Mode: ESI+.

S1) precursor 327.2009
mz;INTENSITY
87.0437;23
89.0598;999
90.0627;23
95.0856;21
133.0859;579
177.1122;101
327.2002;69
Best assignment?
Best structure, with high confidence: heptaethylene glycol, OCCOCCOCCOCCOCCOCCOCCO (C14H30O8, [M+H]+). Class: Organooxygen compounds. Confidence 0.97. Retention 0.1 min.
Annotated peaks: 89.0598 = C4H9O2+; 133.0859 = C6H13O3+; 177.1122 = C8H17O4+; 327.2002 = C14H31O8+ precursor
Chance of each structure for C14H30O8 [M+H]+: 0.97 heptaethylene glycol, OCCOCCOCCOCCOCCOCCOCCO; 0.03 other

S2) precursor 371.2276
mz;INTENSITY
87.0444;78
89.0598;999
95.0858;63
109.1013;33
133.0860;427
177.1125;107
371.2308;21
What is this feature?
Best structure, with high confidence: Octaethylene glycol, OCCOCCOCCOCCOCCOCCOCCOCCO (C16H34O9, [M+H]+). Class: Organooxygen compounds. Confidence 0.91. Retention 0.1 min.
Annotated peaks: 87.0444 = C4H7O2+; 89.0598 = C4H9O2+; 95.0858 = C7H11+; 133.0860 = C6H13O3+; 177.1125 = C8H17O4+; 371.2308 = C16H35O9+ precursor
Chance of each structure for C16H34O9 [M+H]+: 0.91 Octaethylene glycol, OCCOCCOCCOCCOCCOCCOCCOCCO; 0.09 other

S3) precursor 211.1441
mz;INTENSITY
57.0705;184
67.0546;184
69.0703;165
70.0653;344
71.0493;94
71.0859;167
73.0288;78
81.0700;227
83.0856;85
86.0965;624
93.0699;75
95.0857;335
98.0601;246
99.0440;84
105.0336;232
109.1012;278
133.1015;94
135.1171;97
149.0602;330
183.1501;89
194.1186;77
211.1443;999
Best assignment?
Composition C11H19N2O2+; not identified further. Confidence 0.91. Retention 0.1 min.
Annotated peaks: 57.0705 = C4H9+; 67.0546 = C5H7+; 69.0703 = C5H9+; 70.0653 = C4H8N+; 71.0493 = C4H7O+; 71.0859 = C5H11+; 73.0288 = C3H5O2+; 81.0700 = C6H9+; 83.0856 = C6H11+; 86.0965 = C5H12N+; 93.0699 = C7H9+; 95.0857 = C7H11+; 98.0601 = C5H8NO+; 99.0440 = C5H7O2+; 105.0336 = C7H5O+; 109.1012 = C8H13+; 133.1015 = C10H13+ loss of CH6N2O2; 135.1171 = C10H15+ loss of CH4N2O2; 183.1501 = C10H19N2O+ loss of CO; 211.1443 = C11H19N2O2+ precursor

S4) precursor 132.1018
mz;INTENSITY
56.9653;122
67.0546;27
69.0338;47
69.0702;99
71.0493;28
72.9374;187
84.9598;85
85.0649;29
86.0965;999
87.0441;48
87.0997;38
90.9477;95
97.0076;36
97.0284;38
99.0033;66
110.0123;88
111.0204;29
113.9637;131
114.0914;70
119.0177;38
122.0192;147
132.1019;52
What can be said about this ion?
Likely formula C6H13NO2 ([M+H]+, ion C6H14NO2+). Class: Carboxylic acids and derivatives. Confidence 0.95. Retention 0.3 min.
Annotated peaks: 69.0338 = C4H5O+ loss of C2H9NO; 69.0702 = C5H9+ loss of CH5NO2; 86.0965 = C5H12N+ loss of CH2O2; 87.0441 = C4H7O2+ loss of C2H7N; 114.0914 = C6H12NO+ loss of H2O; 132.1019 = C6H14NO2+ precursor
Chance of each structure for C6H13NO2 [M+H]+: 0.24 Leucine, CC(C)CC(N)C(=O)O; 0.12 Isoleucine, CCC(C)C(N)C(=O)O; 0.05 Norleucine, CCCCC(N)C(=O)O; 0.59 other

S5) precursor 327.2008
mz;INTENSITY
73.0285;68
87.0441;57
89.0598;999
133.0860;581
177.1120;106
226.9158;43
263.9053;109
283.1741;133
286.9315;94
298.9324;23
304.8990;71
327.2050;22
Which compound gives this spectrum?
Best structure, with high confidence: heptaethylene glycol, OCCOCCOCCOCCOCCOCCOCCO (C14H30O8, [M+H]+). Class: Organooxygen compounds. Confidence 0.98. Retention 0.3 min.
Annotated peaks: 73.0285 = C3H5O2+; 87.0441 = C4H7O2+; 89.0598 = C4H9O2+; 133.0860 = C6H13O3+; 177.1120 = C8H17O4+; 283.1741 = C12H27O7+ loss of C2H4O; 327.2050 = C14H31O8+ precursor
Chance of each structure for C14H30O8 [M+H]+: 0.98 heptaethylene glycol, OCCOCCOCCOCCOCCOCCOCCO; 0.02 other

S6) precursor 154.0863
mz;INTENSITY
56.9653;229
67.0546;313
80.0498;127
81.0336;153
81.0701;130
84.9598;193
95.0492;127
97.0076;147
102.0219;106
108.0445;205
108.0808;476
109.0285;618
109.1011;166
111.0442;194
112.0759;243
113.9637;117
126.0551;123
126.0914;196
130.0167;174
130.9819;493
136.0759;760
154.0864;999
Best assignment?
Composition C8H12NO2+; not identified further. Confidence 1.00. Retention 0.4 min.
Annotated peaks: 67.0546 = C5H7+ loss of C3H5NO2; 80.0498 = C5H6N+ loss of C3H6O2; 81.0336 = C5H5O+ loss of C3H7NO; 81.0701 = C6H9+ loss of C2H3NO2; 95.0492 = C6H7O+ loss of C2H5NO; 108.0445 = C6H6NO+ loss of C2H6O; 108.0808 = C7H10N+ loss of CH2O2; 109.0285 = C6H5O2+ loss of C2H7N; 111.0442 = C6H7O2+ loss of C2H5N; 112.0759 = C6H10NO+ loss of C2H2O; 126.0551 = C6H8NO2+ loss of C2H4; 126.0914 = C7H12NO+ loss of CO; 136.0759 = C8H10NO+ loss of H2O; 154.0864 = C8H12NO2+ precursor
Chance of each structure for C8H11NO2 [M+H]+: 0.46 4-Deoxypyridoxine, Cc1ncc(CO)c(C)c1O; 0.03 9-azabicyclo[3.3.1]nonane-2,6-dione, O=C1CCC2NC1CCC2=O; 0.51 other

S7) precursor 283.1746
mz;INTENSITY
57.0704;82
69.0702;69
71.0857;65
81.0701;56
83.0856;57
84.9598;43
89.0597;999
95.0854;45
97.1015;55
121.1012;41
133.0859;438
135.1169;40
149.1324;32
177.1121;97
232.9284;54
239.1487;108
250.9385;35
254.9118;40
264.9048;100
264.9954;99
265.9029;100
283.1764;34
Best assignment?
Formula C12H26O7, ion [M+H]+. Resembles Hexaethylene glycol (OCCOCCOCCOCCOCCOCCO) but not peak for peak; possibly an isomer. Class: Organic oxygen compounds / Organooxygen compounds. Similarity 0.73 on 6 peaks. Retention 0.8 min.
Annotated peaks: 89.0597 = C4H9O2+; 133.0859 = C6H13O3+; 177.1121 = C8H17O4+; 239.1487 = C10H23O6+ loss of C2H4O; 283.1764 = C12H27O7+ precursor

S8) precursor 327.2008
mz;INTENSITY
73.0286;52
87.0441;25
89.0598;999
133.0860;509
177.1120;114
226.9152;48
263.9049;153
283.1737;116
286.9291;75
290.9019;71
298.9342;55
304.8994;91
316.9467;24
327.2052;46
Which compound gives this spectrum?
Best structure, with high confidence: heptaethylene glycol, OCCOCCOCCOCCOCCOCCOCCO (C14H30O8, [M+H]+). Class: Organooxygen compounds. Confidence 0.96. Retention 1.3 min.
Annotated peaks: 73.0286 = C3H5O2+; 89.0598 = C4H9O2+; 133.0860 = C6H13O3+; 177.1120 = C8H17O4+; 283.1737 = C12H27O7+ loss of C2H4O
Chance of each structure for C14H30O8 [M+H]+: 0.96 heptaethylene glycol, OCCOCCOCCOCCOCCOCCOCCO; 0.04 other

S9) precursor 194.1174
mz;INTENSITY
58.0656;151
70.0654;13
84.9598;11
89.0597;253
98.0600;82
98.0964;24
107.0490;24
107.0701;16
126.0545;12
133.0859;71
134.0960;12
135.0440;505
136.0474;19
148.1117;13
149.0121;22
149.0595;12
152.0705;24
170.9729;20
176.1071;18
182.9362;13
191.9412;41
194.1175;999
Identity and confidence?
Composition C11H16NO2+; not identified further. Confidence 0.99. Retention 1.8 min.
Annotated peaks: 58.0656 = C3H8N+; 98.0600 = C5H8NO+ loss of C6H8O; 98.0964 = C6H12N+ loss of C5H4O2; 107.0490 = C7H7O+ loss of C4H9NO; 135.0440 = C8H7O2+ loss of C3H9N; 152.0705 = C8H10NO2+ loss of C3H6; 194.1175 = C11H16NO2+ precursor
Chance of each structure for C11H16NO2 [M]+: 0.06 C[N+](C)(C)CC(=O)c1ccc(O)cc1 (in silico); 0.04 (4-carboxyphenyl)methyl-trimethylazanium, C[N+](C)(C)Cc1ccc(C(=O)O)cc1; 0.90 other

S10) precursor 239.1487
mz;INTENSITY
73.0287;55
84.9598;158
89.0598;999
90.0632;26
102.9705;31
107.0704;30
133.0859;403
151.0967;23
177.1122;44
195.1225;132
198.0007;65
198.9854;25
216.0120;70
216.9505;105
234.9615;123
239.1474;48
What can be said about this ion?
Composition C10H23O6+; not identified further. Class: Organooxygen compounds. May be an in-source fragment. Confidence 1.00. Retention 1.8 min.
Annotated peaks: 73.0287 = C3H5O2+; 89.0598 = C4H9O2+; 133.0859 = C6H13O3+; 177.1122 = C8H17O4+ loss of C2H6O2; 195.1225 = C8H19O5+ loss of C2H4O; 239.1474 = C10H23O6+ precursor

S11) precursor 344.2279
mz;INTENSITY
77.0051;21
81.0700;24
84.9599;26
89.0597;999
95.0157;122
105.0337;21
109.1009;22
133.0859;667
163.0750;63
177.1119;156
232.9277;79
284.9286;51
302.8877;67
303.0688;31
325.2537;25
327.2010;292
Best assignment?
Best structure, with high confidence: heptaethylene glycol, OCCOCCOCCOCCOCCOCCOCCO (C14H30O8, [M+NH4]+). Class: Organooxygen compounds. Confidence 0.93. Retention 2.1 min.
Annotated peaks: 89.0597 = C4H9O2+; 133.0859 = C6H13O3+; 163.0750 = C10H11O2+; 177.1119 = C8H17O4+; 327.2010 = C14H31O8+ loss of NH3
Chance of each structure for C14H30O8 [M+NH4]+: 0.93 heptaethylene glycol, OCCOCCOCCOCCOCCOCCOCCO; 0.07 other

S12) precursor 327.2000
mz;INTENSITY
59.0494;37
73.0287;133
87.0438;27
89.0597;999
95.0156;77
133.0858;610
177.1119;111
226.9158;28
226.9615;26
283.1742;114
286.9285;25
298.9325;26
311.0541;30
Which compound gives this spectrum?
Best structure, with high confidence: heptaethylene glycol, OCCOCCOCCOCCOCCOCCOCCO (C14H30O8, [M+H]+). Class: Organooxygen compounds. Confidence 0.98. Retention 2.1 min.
Annotated peaks: 73.0287 = C3H5O2+; 89.0597 = C4H9O2+; 133.0858 = C6H13O3+; 177.1119 = C8H17O4+; 283.1742 = C12H27O7+ loss of C2H4O
Chance of each structure for C14H30O8 [M+H]+: 0.98 heptaethylene glycol, OCCOCCOCCOCCOCCOCCOCCO; 0.02 other

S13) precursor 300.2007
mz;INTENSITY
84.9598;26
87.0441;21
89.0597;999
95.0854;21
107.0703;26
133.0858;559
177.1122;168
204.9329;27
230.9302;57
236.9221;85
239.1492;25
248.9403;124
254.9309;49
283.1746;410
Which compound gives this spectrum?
Best structure, with high confidence: Hexaethylene glycol, OCCOCCOCCOCCOCCOCCO (C12H26O7, [M+NH4]+). Class: Organooxygen compounds. Confidence 0.92. Retention 2.2 min.
Annotated peaks: 89.0597 = C4H9O2+; 133.0858 = C6H13O3+; 283.1746 = C12H27O7+ loss of NH3
Chance of each structure for C12H26O7 [M+NH4]+: 0.92 Hexaethylene glycol, OCCOCCOCCOCCOCCOCCO; 0.08 other

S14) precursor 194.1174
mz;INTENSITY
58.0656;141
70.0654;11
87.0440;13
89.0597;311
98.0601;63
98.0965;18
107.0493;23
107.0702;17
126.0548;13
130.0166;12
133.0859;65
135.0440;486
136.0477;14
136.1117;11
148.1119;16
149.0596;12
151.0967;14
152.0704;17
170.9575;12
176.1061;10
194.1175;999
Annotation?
Composition C11H16NO2+; not identified further. Confidence 1.00. Retention 2.2 min.
Annotated peaks: 58.0656 = C3H8N+; 98.0601 = C5H8NO+ loss of C6H8O; 107.0493 = C7H7O+ loss of C4H9NO; 135.0440 = C8H7O2+ loss of C3H9N; 194.1175 = C11H16NO2+ precursor
Chance of each structure for C11H16NO2 [M]+: 0.27 (4-carboxyphenyl)methyl-trimethylazanium, C[N+](C)(C)Cc1ccc(C(=O)O)cc1; 0.73 other

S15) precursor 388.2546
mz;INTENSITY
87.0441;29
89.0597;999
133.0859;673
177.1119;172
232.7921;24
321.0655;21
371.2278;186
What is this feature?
Best structure, with high confidence: Octaethylene glycol, OCCOCCOCCOCCOCCOCCOCCOCCO (C16H34O9, [M+NH4]+). Class: Organooxygen compounds. Confidence 0.90. Retention 2.3 min.
Annotated peaks: 89.0597 = C4H9O2+; 133.0859 = C6H13O3+; 177.1119 = C8H17O4+; 371.2278 = C16H35O9+ loss of NH3
Chance of each structure for C16H34O9 [M+NH4]+: 0.90 Octaethylene glycol, OCCOCCOCCOCCOCCOCCOCCOCCO; 0.10 other

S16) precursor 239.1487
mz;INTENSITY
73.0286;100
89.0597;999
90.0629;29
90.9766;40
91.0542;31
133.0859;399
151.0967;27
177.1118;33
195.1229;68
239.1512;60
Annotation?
Composition C10H23O6+; not identified further. Class: Organooxygen compounds. Confidence 1.00. Retention 2.4 min.
Annotated peaks: 73.0286 = C3H5O2+; 89.0597 = C4H9O2+; 133.0859 = C6H13O3+; 195.1229 = C8H19O5+ loss of C2H4O; 239.1512 = C10H23O6+ precursor

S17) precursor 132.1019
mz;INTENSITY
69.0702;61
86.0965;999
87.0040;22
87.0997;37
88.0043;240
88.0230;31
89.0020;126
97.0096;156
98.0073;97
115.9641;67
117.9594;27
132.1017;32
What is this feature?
Likely formula C6H13NO2 ([M+H]+, ion C6H14NO2+). Class: Carboxylic acids and derivatives. Confidence 1.00. Retention 2.4 min.
Annotated peaks: 69.0702 = C5H9+ loss of CH5NO2; 86.0965 = C5H12N+ loss of CH2O2; 132.1017 = C6H14NO2+ precursor
Chance of each structure for C6H13NO2 [M+H]+: 0.07 Leucine, CC(C)CC(N)C(=O)O; 0.06 Isoleucine, CCC(C)C(N)C(=O)O; 0.04 Norleucine, CCCCC(N)C(=O)O; 0.83 other

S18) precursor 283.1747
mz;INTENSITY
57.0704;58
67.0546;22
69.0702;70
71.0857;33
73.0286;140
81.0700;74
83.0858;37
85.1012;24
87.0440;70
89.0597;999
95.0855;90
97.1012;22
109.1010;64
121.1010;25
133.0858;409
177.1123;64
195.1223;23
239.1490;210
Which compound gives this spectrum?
Tentative: Hexaethylene glycol (C12H26O7, [M+H]+), OCCOCCOCCOCCOCCOCCO, or a close isomer. Compound class: Organic oxygen compounds / Organooxygen compounds. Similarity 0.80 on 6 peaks. Retention 2.5 min.
Annotated peaks: 87.0440 = C4H7O2+; 89.0597 = C4H9O2+; 133.0858 = C6H13O3+; 177.1123 = C8H17O4+; 195.1223 = C8H19O5+ loss of C4H8O2; 239.1490 = C10H23O6+ loss of C2H4O

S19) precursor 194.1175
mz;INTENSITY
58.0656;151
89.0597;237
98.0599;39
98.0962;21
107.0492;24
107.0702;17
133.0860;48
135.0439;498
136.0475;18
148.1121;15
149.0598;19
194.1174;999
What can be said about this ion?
Composition C11H16NO2+; not identified further. Confidence 1.00. Retention 2.5 min.
Annotated peaks: 58.0656 = C3H8N+; 98.0599 = C5H8NO+ loss of C6H8O; 98.0962 = C6H12N+ loss of C5H4O2; 107.0492 = C7H7O+ loss of C4H9NO; 135.0439 = C8H7O2+ loss of C3H9N; 194.1174 = C11H16NO2+ precursor
Chance of each structure for C11H16NO2 [M]+: 0.27 (4-carboxyphenyl)methyl-trimethylazanium, C[N+](C)(C)Cc1ccc(C(=O)O)cc1; 0.73 other

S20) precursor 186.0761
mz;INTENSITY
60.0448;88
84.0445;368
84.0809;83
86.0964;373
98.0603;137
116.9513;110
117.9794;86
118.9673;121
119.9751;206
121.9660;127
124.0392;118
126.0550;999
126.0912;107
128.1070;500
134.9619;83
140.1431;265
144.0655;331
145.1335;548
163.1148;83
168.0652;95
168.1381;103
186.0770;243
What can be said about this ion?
Composition C8H12NO4+; not identified further. Confidence 1.00. Retention 2.5 min.
Annotated peaks: 60.0448 = C2H6NO+; 84.0445 = C4H6NO+; 84.0809 = C5H10N+; 86.0964 = C5H12N+ loss of C3O4; 98.0603 = C5H8NO+ loss of C3H4O3; 124.0392 = C6H6NO2+ loss of C2H6O2; 126.0550 = C6H8NO2+ loss of C2H4O2; 144.0655 = C6H10NO3+ loss of C2H2O; 168.0652 = C8H10NO3+ loss of H2O; 186.0770 = C8H12NO4+ precursor

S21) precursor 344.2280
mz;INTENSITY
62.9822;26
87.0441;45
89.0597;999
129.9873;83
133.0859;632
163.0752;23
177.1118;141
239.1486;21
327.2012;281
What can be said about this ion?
Best structure, with high confidence: heptaethylene glycol, OCCOCCOCCOCCOCCOCCOCCO (C14H30O8, [M+NH4]+). Class: Organooxygen compounds. Confidence 0.96. Retention 2.6 min.
Annotated peaks: 87.0441 = C4H7O2+; 89.0597 = C4H9O2+; 133.0859 = C6H13O3+; 177.1118 = C8H17O4+; 327.2012 = C14H31O8+ loss of NH3
Chance of each structure for C14H30O8 [M+NH4]+: 0.96 heptaethylene glycol, OCCOCCOCCOCCOCCOCCOCCO; 0.04 other

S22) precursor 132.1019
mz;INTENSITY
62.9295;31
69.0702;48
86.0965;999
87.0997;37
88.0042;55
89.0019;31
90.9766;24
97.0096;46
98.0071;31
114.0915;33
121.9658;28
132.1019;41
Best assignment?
Likely formula C6H13NO2 ([M+H]+, ion C6H14NO2+). Class: Carboxylic acids and derivatives. Confidence 0.99. Retention 2.7 min.
Annotated peaks: 69.0702 = C5H9+ loss of CH5NO2; 86.0965 = C5H12N+ loss of CH2O2; 132.1019 = C6H14NO2+ precursor
Chance of each structure for C6H13NO2 [M+H]+: 0.07 Leucine, CC(C)CC(N)C(=O)O; 0.06 Isoleucine, CCC(C)C(N)C(=O)O; 0.04 Norleucine, CCCCC(N)C(=O)O; 0.83 other

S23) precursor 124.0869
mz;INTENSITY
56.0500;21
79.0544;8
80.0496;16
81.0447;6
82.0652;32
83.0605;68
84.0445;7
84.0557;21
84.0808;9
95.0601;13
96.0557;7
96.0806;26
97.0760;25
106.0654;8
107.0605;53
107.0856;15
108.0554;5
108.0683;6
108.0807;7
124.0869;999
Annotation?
Composition C6H10N3+; not identified further. Class: Diazines. Confidence 1.00. Retention 2.7 min.
Annotated peaks: 56.0500 = C3H6N+ loss of C3H4N2; 80.0496 = C5H6N+ loss of CH4N2; 81.0447 = C4H5N2+ loss of C2H5N; 82.0652 = C5H8N+ loss of CH2N2; 83.0605 = C4H7N2+ loss of C2H3N; 84.0557 = C3H6N3+ loss of C3H4; 84.0808 = C5H10N+ loss of CN2; 95.0601 = C5H7N2+ loss of CH3N; 96.0557 = C4H6N3+ loss of C2H4; 97.0760 = C5H9N2+ loss of HCN; 107.0605 = C6H7N2+ loss of NH3; 108.0554 = C5H6N3+ loss of CH4; 124.0869 = C6H10N3+ precursor

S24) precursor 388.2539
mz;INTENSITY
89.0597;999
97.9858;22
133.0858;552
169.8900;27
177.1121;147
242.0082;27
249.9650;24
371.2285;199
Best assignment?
Best structure, with high confidence: Octaethylene glycol, OCCOCCOCCOCCOCCOCCOCCOCCO (C16H34O9, [M+NH4]+). Class: Organooxygen compounds. Confidence 0.90. Retention 2.9 min.
Annotated peaks: 89.0597 = C4H9O2+; 133.0858 = C6H13O3+; 177.1121 = C8H17O4+; 371.2285 = C16H35O9+ loss of NH3
Chance of each structure for C16H34O9 [M+NH4]+: 0.90 Octaethylene glycol, OCCOCCOCCOCCOCCOCCOCCOCCO; 0.10 other

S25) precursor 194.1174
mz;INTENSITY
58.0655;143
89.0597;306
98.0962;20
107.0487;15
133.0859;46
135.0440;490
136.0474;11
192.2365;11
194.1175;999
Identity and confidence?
Composition C11H16NO2+; not identified further. Confidence 1.00. Retention 2.9 min.
Annotated peaks: 58.0655 = C3H8N+; 98.0962 = C6H12N+ loss of C5H4O2; 135.0440 = C8H7O2+ loss of C3H9N; 194.1175 = C11H16NO2+ precursor
Chance of each structure for C11H16NO2 [M]+: 0.15 (4-carboxyphenyl)methyl-trimethylazanium, C[N+](C)(C)Cc1ccc(C(=O)O)cc1; 0.85 other

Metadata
MS platform: Q Exactive
Study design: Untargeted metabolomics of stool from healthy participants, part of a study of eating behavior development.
Run type: blank
Method: C18 RP-UHPLC, Q Exactive, positive mode
Project: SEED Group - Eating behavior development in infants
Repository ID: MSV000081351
